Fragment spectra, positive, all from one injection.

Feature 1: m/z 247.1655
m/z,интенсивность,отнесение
70.0660,34,
80.0480,23,
84.9606,48,
87.0448,23,
88.0763,49,
124.0871,1000,C6H10N3+
125.0916,52,
175.0037,35,
Annotation: Composition C12H19N6+; not identified further. Observed at 147 s.

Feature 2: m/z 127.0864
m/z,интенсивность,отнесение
59.0608,181,C2H7N2+ (C4H4O lost)
70.0654,417,C4H8N+ (C2H3NO lost)
72.0810,1000,C4H10N+ (C2HNO lost)
84.0808,252,C5H10N+ (HNCO lost)
85.0760,446,C4H9N2+ (C2H2O lost)
87.0040,785,
87.0916,252,
111.0917,666,
113.0709,263,C5H9N2O+ (CH2 lost)
113.9637,247,
Annotation: Composition C6H11N2O+; not identified further. Observed at 214 s.

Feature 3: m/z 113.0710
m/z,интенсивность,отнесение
54.0343,171,C3H4N+ (C2H5NO lost)
70.0528,149,
70.0654,512,C4H8N+ (HNCO lost)
71.0606,228,C3H7N2+ (C2H2O lost)
72.0810,146,
83.0605,1000,C4H7N2+ (CH2O lost)
95.0603,112,C5H7N2+ (H2O lost)
96.0807,272,
97.0761,161,
113.0711,138,C5H9N2O+ (precursor)
Annotation: C5H9N2O+; most likely C5H8N2O as [M+H]+. No structure assigned. Observed at 389 s.

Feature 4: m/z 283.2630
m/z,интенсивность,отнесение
57.0703,1000,C4H9+
69.0702,596,C5H9+
71.0858,755,C5H11+
81.0700,570,C6H9+
83.0856,680,C6H11+
95.0865,636,C7H11+
97.1022,458,C7H13+
121.1012,492,C9H13+
135.1168,477,C10H15+
242.2843,524,
Annotation: Composition C18H35O2+; not identified further. Class: Fatty Acyls. Observed at 262 s.

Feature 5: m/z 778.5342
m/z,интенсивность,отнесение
60.0811,22,
86.0965,171,C5H12N+
124.9999,40,
146.9818,144,
184.0735,1000,C5H15NO4P+
185.0772,38,
Annotation: C44H77NO8P+; most likely C44H76NO8P as [M+H]+. No structure assigned. Class: Glycerophospholipids. Observed at 339 s.

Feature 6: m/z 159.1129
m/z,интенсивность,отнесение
70.0654,313,C4H8N+ (C3H7NO2 lost)
72.0810,1000,C4H10N+ (C3H5NO2 lost)
87.0553,248,C3H7N2O+ (C4H8O lost)
100.0757,294,C5H10NO+ (C2H5NO lost)
114.0915,312,C6H12NO+ (CH3NO lost)
115.0867,387,C5H11N2O+ (C2H4O lost)
116.0708,364,C5H10NO2+ (C2H5N lost)
120.0558,773,
128.9509,248,
138.0665,324,
Annotation: C7H15N2O2+; most likely C7H14N2O2 as [M+H]+. No structure assigned. Observed at 297 s.
Ranked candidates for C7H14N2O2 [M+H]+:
- CC(=O)C(=O)NCCCCN (in silico): 0.15
- CC(=N)CCCC(N)C(=O)O (in silico): 0.03
- none of these: 0.82

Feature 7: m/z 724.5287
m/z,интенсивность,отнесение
59.0495,722,C3H7O+
67.0545,353,C5H7+
81.0699,375,C6H9+
91.0542,323,C7H7+
93.0698,364,C7H9+
95.0855,406,C7H11+
119.0855,350,C9H11+
266.2835,291,C18H36N+
361.2735,1000,C23H37O3+
364.2607,571,C18H39NO4P+
Annotation: Composition C41H75NO7P+; not identified further. Observed at 367 s.

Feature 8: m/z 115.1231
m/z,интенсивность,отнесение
55.0547,144,C4H7+ (C2H8N2 lost)
56.0499,70,C3H6N+ (C3H9N lost)
58.0655,67,C3H8N+ (C3H7N lost)
70.0654,380,C4H8N+ (C2H7N lost)
72.0810,1000,C4H10N+ (C2H5N lost)
73.0762,83,C3H9N2+ (C3H6 lost)
74.0602,76,
97.0760,84,
98.0600,106,
98.0964,104,C6H12N+ (NH3 lost)
Annotation: C6H15N2+; most likely C6H14N2 as [M+H]+. No structure assigned. Observed at 299 s.

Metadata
Acquired on: Q-Exactive
This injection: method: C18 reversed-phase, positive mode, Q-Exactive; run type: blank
Study: Mouse Blood Metabolites
Keywords: Mouse, Blood
Repository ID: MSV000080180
